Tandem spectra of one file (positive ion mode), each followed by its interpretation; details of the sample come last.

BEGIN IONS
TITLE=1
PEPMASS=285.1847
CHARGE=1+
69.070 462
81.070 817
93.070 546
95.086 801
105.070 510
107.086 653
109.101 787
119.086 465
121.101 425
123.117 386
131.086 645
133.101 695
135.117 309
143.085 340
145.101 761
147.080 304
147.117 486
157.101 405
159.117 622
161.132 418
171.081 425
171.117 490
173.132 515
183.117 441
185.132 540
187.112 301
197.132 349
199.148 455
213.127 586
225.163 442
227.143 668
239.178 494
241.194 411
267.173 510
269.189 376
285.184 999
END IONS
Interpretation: Composition C19H25O2+; not identified further. Retention time: 8.8 min.
Assigned peaks: 285.184 C19H25O2+ precursor; 227.143 C16H19O+; 225.163 C17H21+; 213.127 C15H17O+; 199.148 C15H19+; 197.132 C15H17+; 187.112 C13H15O+; 185.132 C14H17+; 183.117 C14H15+; 173.132 C13H17+; 171.117 C13H15+; 171.081 C12H11O+; 161.132 C12H17+; 157.101 C12H13+; 147.080 C10H11O+; 143.085 C11H11+; 119.086 C9H11+; 109.101 C8H13+; 107.086 C8H11+; 105.070 C8H9+; 95.086 C7H11+; 93.070 C7H9+; 81.070 C6H9+; 69.070 C5H9+

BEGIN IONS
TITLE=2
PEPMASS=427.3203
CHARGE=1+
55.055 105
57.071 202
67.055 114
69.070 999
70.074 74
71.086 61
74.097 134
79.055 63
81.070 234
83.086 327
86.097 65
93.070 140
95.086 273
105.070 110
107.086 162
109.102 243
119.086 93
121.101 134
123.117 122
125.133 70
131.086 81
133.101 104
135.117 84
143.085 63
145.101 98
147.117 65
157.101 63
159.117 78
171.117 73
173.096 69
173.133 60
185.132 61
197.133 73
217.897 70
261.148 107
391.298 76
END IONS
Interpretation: Composition C28H43O3+; not identified further. Likely class: Steroids and steroid derivatives. Retention time: 8.8 min.
Assigned peaks: 261.148 C16H21O3+; 197.133 C15H17+; 185.132 C14H17+; 173.133 C13H17+; 173.096 C12H13O+; 171.117 C13H15+; 157.101 C12H13+; 143.085 C11H11+; 125.133 C9H17+; 119.086 C9H11+; 109.102 C8H13+; 107.086 C8H11+; 105.070 C8H9+; 95.086 C7H11+; 93.070 C7H9+; 83.086 C6H11+; 81.070 C6H9+; 79.055 C6H7+; 71.086 C5H11+; 69.070 C5H9+; 67.055 C5H7+; 57.071 C4H9+; 55.055 C4H7+

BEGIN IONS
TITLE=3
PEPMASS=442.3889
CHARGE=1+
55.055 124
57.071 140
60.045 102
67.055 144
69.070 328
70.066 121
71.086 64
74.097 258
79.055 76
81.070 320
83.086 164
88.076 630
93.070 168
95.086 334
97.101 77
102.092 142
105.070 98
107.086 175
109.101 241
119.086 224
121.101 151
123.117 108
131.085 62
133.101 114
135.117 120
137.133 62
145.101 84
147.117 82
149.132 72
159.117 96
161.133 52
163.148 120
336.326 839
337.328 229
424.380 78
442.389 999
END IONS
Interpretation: Best ion formula, uncertain: C26H52NO4+. Retention time: 8.9 min.
Assigned peaks: 442.389 C26H52NO4+ precursor; 424.380 C26H50NO3+; 336.326 C22H42NO+; 163.148 C12H19+; 161.133 C12H17+; 149.132 C11H17+; 137.133 C10H17+; 119.086 C9H11+; 109.101 C8H13+; 107.086 C8H11+; 105.070 C8H9+; 102.092 C5H12NO+; 97.101 C7H13+; 95.086 C7H11+; 93.070 C7H9+; 88.076 C4H10NO+; 83.086 C6H11+; 81.070 C6H9+; 79.055 C6H7+; 74.097 C4H12N+; 71.086 C5H11+; 70.066 C4H8N+; 69.070 C5H9+; 67.055 C5H7+; 60.045 C2H6NO+; 57.071 C4H9+; 55.055 C4H7+

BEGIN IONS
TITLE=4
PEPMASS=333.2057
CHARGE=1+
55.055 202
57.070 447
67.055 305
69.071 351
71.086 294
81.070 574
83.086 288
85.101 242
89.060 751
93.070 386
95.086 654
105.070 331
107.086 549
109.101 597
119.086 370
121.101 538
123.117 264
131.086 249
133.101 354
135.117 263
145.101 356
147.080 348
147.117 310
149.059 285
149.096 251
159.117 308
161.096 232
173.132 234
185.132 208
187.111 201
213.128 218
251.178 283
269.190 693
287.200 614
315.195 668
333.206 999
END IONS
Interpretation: Composition C20H29O4+; not identified further. Retention time: 9.0 min.
Assigned peaks: 333.206 C20H29O4+ precursor; 315.195 C20H27O3+; 269.190 C19H25O+; 213.128 C15H17O+; 187.111 C13H15O+; 185.132 C14H17+; 173.132 C13H17+; 161.096 C11H13O+; 149.096 C10H13O+; 149.059 C9H9O2+; 147.080 C10H11O+; 119.086 C9H11+; 109.101 C8H13+; 107.086 C8H11+; 105.070 C8H9+; 95.086 C7H11+; 93.070 C7H9+; 85.101 C6H13+; 83.086 C6H11+; 81.070 C6H9+; 71.086 C5H11+; 69.071 C5H9+; 67.055 C5H7+; 57.070 C4H9+; 55.055 C4H7+

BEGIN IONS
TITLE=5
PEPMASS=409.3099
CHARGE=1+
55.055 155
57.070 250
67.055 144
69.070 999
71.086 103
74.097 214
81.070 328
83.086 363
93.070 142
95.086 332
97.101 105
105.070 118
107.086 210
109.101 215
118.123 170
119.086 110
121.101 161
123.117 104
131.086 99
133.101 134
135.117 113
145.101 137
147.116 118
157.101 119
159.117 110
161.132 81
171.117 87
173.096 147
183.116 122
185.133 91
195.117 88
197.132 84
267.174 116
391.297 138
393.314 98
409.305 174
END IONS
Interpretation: Composition C28H41O2+; not identified further. Retention time: 9.0 min.
Assigned peaks: 267.174 C19H23O+; 197.132 C15H17+; 195.117 C15H15+; 185.133 C14H17+; 183.116 C14H15+; 173.096 C12H13O+; 171.117 C13H15+; 161.132 C12H17+; 157.101 C12H13+; 119.086 C9H11+; 109.101 C8H13+; 107.086 C8H11+; 105.070 C8H9+; 97.101 C7H13+; 95.086 C7H11+; 93.070 C7H9+; 83.086 C6H11+; 81.070 C6H9+; 71.086 C5H11+; 69.070 C5H9+; 67.055 C5H7+; 57.070 C4H9+; 55.055 C4H7+

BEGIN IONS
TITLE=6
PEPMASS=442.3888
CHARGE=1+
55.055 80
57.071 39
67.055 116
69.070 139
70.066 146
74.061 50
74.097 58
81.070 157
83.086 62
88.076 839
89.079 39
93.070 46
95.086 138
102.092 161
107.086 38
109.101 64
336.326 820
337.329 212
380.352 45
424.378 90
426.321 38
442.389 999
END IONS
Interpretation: Best ion formula, uncertain: C26H52NO4+. Retention time: 9.0 min.
Assigned peaks: 442.389 C26H52NO4+ precursor; 424.378 C26H50NO3+; 380.352 C24H46NO2+; 336.326 C22H42NO+; 109.101 C8H13+; 107.086 C8H11+; 102.092 C5H12NO+; 95.086 C7H11+; 93.070 C7H9+; 88.076 C4H10NO+; 83.086 C6H11+; 81.070 C6H9+; 74.097 C4H12N+; 74.061 C3H8NO+; 70.066 C4H8N+; 69.070 C5H9+; 67.055 C5H7+; 57.071 C4H9+; 55.055 C4H7+

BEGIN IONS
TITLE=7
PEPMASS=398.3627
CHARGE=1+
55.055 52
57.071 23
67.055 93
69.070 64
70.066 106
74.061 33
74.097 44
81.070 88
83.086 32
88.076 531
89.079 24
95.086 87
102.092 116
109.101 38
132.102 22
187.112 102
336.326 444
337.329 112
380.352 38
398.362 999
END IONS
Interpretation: Composition C24H48NO3+; not identified further. Retention time: 9.0 min.
Assigned peaks: 398.362 C24H48NO3+ precursor; 380.352 C24H46NO2+; 336.326 C22H42NO+; 109.101 C8H13+; 95.086 C7H11+; 83.086 C6H11+; 81.070 C6H9+; 69.070 C5H9+; 67.055 C5H7+; 57.071 C4H9+; 55.055 C4H7+

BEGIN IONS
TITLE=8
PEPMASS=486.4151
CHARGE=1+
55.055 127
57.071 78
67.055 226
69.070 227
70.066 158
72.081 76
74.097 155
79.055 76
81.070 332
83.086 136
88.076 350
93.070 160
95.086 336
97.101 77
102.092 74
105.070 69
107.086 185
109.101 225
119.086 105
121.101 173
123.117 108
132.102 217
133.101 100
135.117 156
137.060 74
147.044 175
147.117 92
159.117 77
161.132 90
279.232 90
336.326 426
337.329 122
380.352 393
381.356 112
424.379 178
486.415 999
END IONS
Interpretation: Level 4: C28H55NO5 | [M+H]+. Retention time: 9.0 min.
Assigned peaks: 486.415 C28H56NO5+ precursor; 424.379 C26H50NO3+; 380.352 C24H46NO2+; 336.326 C22H42NO+; 161.132 C12H17+; 147.044 C9H7O2+; 137.060 C8H9O2+; 132.102 C6H14NO2+; 119.086 C9H11+; 109.101 C8H13+; 107.086 C8H11+; 105.070 C8H9+; 102.092 C5H12NO+; 97.101 C7H13+; 95.086 C7H11+; 93.070 C7H9+; 88.076 C4H10NO+; 83.086 C6H11+; 81.070 C6H9+; 79.055 C6H7+; 74.097 C4H12N+; 72.081 C4H10N+; 70.066 C4H8N+; 69.070 C5H9+; 67.055 C5H7+; 57.071 C4H9+; 55.055 C4H7+

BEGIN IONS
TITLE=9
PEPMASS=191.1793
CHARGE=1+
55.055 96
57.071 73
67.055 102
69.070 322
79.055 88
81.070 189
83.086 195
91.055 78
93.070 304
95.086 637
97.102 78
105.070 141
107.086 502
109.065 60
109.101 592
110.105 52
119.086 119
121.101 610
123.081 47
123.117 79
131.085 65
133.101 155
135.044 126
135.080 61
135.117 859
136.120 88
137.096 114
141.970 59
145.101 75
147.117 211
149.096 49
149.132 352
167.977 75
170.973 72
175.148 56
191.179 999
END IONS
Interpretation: Composition C14H23+; not identified further. Retention time: 9.0 min.
Assigned peaks: 191.179 C14H23+ precursor; 175.148 C13H19+; 149.132 C11H17+; 119.086 C9H11+; 109.101 C8H13+; 107.086 C8H11+; 105.070 C8H9+; 97.102 C7H13+; 95.086 C7H11+; 93.070 C7H9+; 91.055 C7H7+; 83.086 C6H11+; 81.070 C6H9+; 79.055 C6H7+; 69.070 C5H9+; 67.055 C5H7+; 57.071 C4H9+; 55.055 C4H7+

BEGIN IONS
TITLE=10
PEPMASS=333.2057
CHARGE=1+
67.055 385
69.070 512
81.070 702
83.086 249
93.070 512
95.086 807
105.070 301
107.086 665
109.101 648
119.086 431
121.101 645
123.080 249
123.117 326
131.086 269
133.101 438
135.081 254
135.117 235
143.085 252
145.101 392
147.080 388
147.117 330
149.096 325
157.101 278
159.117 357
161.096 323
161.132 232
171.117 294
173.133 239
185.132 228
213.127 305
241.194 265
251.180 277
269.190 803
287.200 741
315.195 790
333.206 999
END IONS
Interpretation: Composition C20H29O4+; not identified further. Retention time: 9.1 min.
Assigned peaks: 333.206 C20H29O4+ precursor; 315.195 C20H27O3+; 287.200 C19H27O2+; 269.190 C19H25O+; 251.180 C19H23+; 213.127 C15H17O+; 185.132 C14H17+; 173.133 C13H17+; 171.117 C13H15+; 161.132 C12H17+; 161.096 C11H13O+; 157.101 C12H13+; 149.096 C10H13O+; 147.080 C10H11O+; 143.085 C11H11+; 135.081 C9H11O+; 123.080 C8H11O+; 119.086 C9H11+; 109.101 C8H13+; 107.086 C8H11+; 105.070 C8H9+; 95.086 C7H11+; 93.070 C7H9+; 83.086 C6H11+; 81.070 C6H9+; 69.070 C5H9+; 67.055 C5H7+

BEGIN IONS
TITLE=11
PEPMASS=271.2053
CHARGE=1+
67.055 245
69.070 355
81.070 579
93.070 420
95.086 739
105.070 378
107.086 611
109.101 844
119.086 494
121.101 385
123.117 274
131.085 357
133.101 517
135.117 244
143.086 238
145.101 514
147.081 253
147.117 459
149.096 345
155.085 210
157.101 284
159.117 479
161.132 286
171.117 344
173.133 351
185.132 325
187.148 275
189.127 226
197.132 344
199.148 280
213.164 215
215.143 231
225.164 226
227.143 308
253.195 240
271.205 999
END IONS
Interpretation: Composition C19H27O+; not identified further. Possibly formed in the source. Retention time: 9.1 min.
Assigned peaks: 271.205 C19H27O+ precursor; 253.195 C19H25+; 227.143 C16H19O+; 225.164 C17H21+; 215.143 C15H19O+; 213.164 C16H21+; 199.148 C15H19+; 197.132 C15H17+; 189.127 C13H17O+; 187.148 C14H19+; 185.132 C14H17+; 173.133 C13H17+; 171.117 C13H15+; 161.132 C12H17+; 157.101 C12H13+; 155.085 C12H11+; 149.096 C10H13O+; 147.081 C10H11O+; 143.086 C11H11+; 119.086 C9H11+; 109.101 C8H13+; 107.086 C8H11+; 105.070 C8H9+; 95.086 C7H11+; 93.070 C7H9+; 81.070 C6H9+; 69.070 C5H9+; 67.055 C5H7+

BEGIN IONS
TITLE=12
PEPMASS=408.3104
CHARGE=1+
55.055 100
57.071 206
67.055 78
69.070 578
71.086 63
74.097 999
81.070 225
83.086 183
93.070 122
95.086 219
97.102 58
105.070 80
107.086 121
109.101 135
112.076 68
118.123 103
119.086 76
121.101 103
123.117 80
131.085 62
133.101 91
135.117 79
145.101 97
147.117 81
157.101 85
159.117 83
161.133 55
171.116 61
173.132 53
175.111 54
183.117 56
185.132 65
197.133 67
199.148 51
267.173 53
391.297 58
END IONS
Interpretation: Composition C24H42NO4+; not identified further. Retention time: 9.1 min.
Assigned peaks: 199.148 C15H19+; 197.133 C15H17+; 185.132 C14H17+; 183.117 C14H15+; 173.132 C13H17+; 171.116 C13H15+; 161.133 C12H17+; 157.101 C12H13+; 119.086 C9H11+; 109.101 C8H13+; 107.086 C8H11+; 105.070 C8H9+; 97.102 C7H13+; 95.086 C7H11+; 93.070 C7H9+; 83.086 C6H11+; 81.070 C6H9+; 71.086 C5H11+; 69.070 C5H9+; 67.055 C5H7+; 57.071 C4H9+; 55.055 C4H7+

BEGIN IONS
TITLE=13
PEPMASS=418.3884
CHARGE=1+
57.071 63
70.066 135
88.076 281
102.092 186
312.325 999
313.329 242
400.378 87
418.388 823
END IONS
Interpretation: C24H52NO4+; most likely C24H51NO4 as [M+H]+. No structure assigned. Retention time: 9.1 min.
Possible structures for C24H51NO4 [M+H]+ (probability): 20% CCCCCCCCCCCCCCCCN(CCO)CCOCCOCCO (in silico); 80% something else
Assigned peaks: 418.388 C24H52NO4+ precursor; 400.378 C24H50NO3+; 312.325 C20H42NO+; 102.092 C5H12NO+; 88.076 C4H10NO+; 70.066 C4H8N+; 57.071 C4H9+

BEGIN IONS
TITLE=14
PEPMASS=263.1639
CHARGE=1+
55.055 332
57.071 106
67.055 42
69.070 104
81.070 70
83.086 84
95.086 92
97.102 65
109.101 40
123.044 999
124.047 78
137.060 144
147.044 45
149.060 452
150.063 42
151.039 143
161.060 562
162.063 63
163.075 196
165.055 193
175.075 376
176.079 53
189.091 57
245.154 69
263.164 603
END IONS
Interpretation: Composition C16H23O3+; not identified further. Retention time: 9.1 min.
Assigned peaks: 263.164 C16H23O3+ precursor; 245.154 C16H21O2+; 189.091 C12H13O2+; 175.075 C11H11O2+; 165.055 C9H9O3+; 163.075 C10H11O2+; 161.060 C10H9O2+; 151.039 C8H7O3+; 149.060 C9H9O2+; 147.044 C9H7O2+; 137.060 C8H9O2+; 123.044 C7H7O2+; 109.101 C8H13+; 97.102 C7H13+; 95.086 C7H11+; 83.086 C6H11+; 81.070 C6H9+; 69.070 C5H9+; 67.055 C5H7+; 57.071 C4H9+; 55.055 C4H7+

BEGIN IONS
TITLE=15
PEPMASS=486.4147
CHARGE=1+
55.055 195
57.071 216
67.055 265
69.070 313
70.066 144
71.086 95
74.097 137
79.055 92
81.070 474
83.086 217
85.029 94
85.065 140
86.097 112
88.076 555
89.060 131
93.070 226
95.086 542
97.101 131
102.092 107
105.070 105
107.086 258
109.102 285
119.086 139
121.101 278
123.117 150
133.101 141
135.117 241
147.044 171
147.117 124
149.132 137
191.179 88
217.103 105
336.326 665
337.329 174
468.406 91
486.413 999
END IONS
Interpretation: Unassigned. Retention time: 9.1 min.

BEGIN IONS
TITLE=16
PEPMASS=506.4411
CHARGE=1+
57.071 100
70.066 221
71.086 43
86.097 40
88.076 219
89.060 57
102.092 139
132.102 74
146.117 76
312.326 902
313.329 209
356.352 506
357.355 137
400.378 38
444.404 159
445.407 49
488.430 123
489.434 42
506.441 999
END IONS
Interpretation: Best ion formula, uncertain: C28H60NO6+. Retention time: 9.2 min.
Assigned peaks: 506.441 C28H60NO6+ precursor; 488.430 C28H58NO5+; 444.404 C26H54NO4+; 400.378 C24H50NO3+; 356.352 C22H46NO2+; 312.326 C20H42NO+; 146.117 C7H16NO2+; 132.102 C6H14NO2+; 102.092 C5H12NO+; 88.076 C4H10NO+; 86.097 C5H12N+; 71.086 C5H11+; 70.066 C4H8N+; 57.071 C4H9+

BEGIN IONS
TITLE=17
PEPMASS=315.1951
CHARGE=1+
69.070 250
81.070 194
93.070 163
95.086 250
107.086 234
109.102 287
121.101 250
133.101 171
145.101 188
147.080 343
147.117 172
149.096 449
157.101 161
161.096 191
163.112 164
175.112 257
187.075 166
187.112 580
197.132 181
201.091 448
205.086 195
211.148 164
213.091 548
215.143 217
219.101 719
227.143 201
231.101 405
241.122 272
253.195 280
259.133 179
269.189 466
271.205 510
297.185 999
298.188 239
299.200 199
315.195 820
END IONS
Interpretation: Composition C20H27O3+; not identified further. Retention time: 9.2 min.
Assigned peaks: 315.195 C20H27O3+ precursor; 297.185 C20H25O2+; 271.205 C19H27O+; 269.189 C19H25O+; 259.133 C16H19O3+; 253.195 C19H25+; 241.122 C16H17O2+; 231.101 C14H15O3+; 227.143 C16H19O+; 219.101 C13H15O3+; 215.143 C15H19O+; 213.091 C14H13O2+; 211.148 C16H19+; 205.086 C12H13O3+; 201.091 C13H13O2+; 197.132 C15H17+; 187.112 C13H15O+; 187.075 C12H11O2+; 175.112 C12H15O+; 163.112 C11H15O+; 161.096 C11H13O+; 157.101 C12H13+; 149.096 C10H13O+; 147.080 C10H11O+; 109.102 C8H13+; 107.086 C8H11+; 95.086 C7H11+; 93.070 C7H9+; 81.070 C6H9+; 69.070 C5H9+

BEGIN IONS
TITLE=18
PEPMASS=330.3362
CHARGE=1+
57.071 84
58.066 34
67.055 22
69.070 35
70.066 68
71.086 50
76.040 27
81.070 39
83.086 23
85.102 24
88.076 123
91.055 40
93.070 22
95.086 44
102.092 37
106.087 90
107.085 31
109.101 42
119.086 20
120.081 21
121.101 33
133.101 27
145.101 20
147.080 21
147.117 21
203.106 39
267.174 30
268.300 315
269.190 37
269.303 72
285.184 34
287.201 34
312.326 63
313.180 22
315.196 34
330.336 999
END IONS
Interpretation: Composition C20H44NO2+; not identified further. Retention time: 9.2 min.
Assigned peaks: 330.336 C20H44NO2+ precursor; 312.326 C20H42NO+; 268.300 C18H38N+; 109.101 C8H13+; 107.085 C8H11+; 95.086 C7H11+; 93.070 C7H9+; 85.102 C6H13+; 83.086 C6H11+; 81.070 C6H9+; 71.086 C5H11+; 69.070 C5H9+; 67.055 C5H7+; 57.071 C4H9+

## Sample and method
Source given for the study: environmental samples
Mass spectrometer: Q Exactive HF
Study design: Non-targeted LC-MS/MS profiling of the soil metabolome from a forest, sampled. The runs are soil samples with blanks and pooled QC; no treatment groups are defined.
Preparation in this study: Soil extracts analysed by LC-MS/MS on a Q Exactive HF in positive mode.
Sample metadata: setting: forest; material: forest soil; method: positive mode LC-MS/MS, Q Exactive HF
Data set: Tuebingen Forest Soil Meta-Metabolome
